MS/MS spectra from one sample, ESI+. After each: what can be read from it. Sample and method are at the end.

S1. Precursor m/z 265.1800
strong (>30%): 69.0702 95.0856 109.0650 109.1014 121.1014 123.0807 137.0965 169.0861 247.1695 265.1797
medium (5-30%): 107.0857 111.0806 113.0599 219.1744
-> Main product ions: 169.0861 C9H13O3+, 109.1014 C8H13+, 95.0856 C7H11+, 69.0702 C5H9+. Composition C16H25O3+; not identified further. Confidence 0.97. RT 4.3 min.

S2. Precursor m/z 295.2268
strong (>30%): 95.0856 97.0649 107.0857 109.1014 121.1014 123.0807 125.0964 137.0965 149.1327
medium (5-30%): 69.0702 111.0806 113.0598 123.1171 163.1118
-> Assigned ions: 109.1014 C8H13+, 97.0649 C6H9O+. Composition C18H31O3+; not identified further. Confidence 1.00. RT 4.5 min.

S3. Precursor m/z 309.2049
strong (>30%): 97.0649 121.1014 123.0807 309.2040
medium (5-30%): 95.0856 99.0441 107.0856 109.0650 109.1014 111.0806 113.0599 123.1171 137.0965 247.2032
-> Composition C18H29O4+; not identified further. Confidence 0.98. RT 4.3 min.

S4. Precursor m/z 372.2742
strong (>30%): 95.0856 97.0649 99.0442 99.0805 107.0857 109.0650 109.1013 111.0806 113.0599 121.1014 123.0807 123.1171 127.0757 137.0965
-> Fragment formulas: 127.0757 C7H11O2+, 113.0599 C6H9O2+, 97.0649 C6H9O+. Composition C20H38NO5+; not identified further. Confidence 0.99. RT 4.4 min.

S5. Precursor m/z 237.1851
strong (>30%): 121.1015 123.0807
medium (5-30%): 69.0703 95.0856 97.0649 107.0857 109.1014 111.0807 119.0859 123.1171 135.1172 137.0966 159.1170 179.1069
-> Main product ions: 179.1069 C11H15O2+, 95.0856 C7H11+. Composition C15H25O2+; not identified further. Confidence 1.00. RT 4.4 min.

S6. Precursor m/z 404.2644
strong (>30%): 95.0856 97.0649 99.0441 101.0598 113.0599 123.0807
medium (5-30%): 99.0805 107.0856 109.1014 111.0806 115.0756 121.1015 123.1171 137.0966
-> Fragment formulas: 99.0441 C5H7O2+, 97.0649 C6H9O+. C20H38NO7+; most likely C20H34O7 as [M+NH4]+. No structure assigned. Confidence 0.96. RT 4.4 min.

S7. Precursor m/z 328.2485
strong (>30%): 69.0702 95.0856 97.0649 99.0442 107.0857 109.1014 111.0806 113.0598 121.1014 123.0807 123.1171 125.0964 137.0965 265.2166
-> Peaks explained: 109.1014 C8H13+, 97.0649 C6H9O+. Composition C18H34NO4+; not identified further. Confidence 1.00. RT 4.5 min.

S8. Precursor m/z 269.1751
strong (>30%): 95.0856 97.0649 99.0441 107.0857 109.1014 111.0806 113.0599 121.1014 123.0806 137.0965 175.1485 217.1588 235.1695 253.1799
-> Main product ions: 111.0806 C7H11O+, 109.1014 C8H13+. C15H25O4+; most likely C15H24O4 as [M+H]+. No structure assigned. Confidence 0.80. RT 4.4 min.

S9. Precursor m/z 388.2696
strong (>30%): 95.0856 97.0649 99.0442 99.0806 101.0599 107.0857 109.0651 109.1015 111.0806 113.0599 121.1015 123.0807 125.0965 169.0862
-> Fragments: 113.0599 C6H9O2+, 99.0442 C5H7O2+, 97.0649 C6H9O+, 95.0856 C7H11+. Composition C20H38NO6+; not identified further. Confidence 0.93. RT 4.3 min.

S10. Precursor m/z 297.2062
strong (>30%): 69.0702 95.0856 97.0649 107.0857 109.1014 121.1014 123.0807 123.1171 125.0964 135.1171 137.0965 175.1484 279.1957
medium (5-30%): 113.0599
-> Fragment formulas: 279.1957 C17H27O3+, 123.1171 C9H15+, 109.1014 C8H13+, 95.0856 C7H11+. Composition C17H29O4+; not identified further. Confidence 0.97. RT 4.4 min.

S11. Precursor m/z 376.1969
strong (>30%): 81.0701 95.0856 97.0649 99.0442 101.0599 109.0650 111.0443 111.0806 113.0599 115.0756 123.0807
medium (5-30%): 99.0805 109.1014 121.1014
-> Fragment formulas: 113.0599 C6H9O2+, 99.0442 C5H7O2+, 97.0649 C6H9O+. C17H30NO8+; most likely C17H26O8 as [M+NH4]+. No structure assigned. Confidence 0.90. RT 4.3 min.

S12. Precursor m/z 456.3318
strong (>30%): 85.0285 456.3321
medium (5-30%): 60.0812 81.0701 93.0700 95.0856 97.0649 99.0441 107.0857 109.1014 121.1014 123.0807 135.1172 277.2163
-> Main product ions: 277.2163 C18H29O2+, 135.1172 C10H15+, 97.0649 C6H9O+, 85.0285 C4H5O2+, 81.0701 C6H9+, 60.0812 C3H10N+. CAR 18:2;O2, C25H45NO6, [M+H]+; acylcarnitine by its class-specific fragments. RT 4.3 min.

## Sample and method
Species: Mus musculus
Mass spectrometer: Q Exactive
Treatment: mono-colonized with Prevotella copri
Material: feces
Data set: Mono-Colonized GF Reporter Mice
Repository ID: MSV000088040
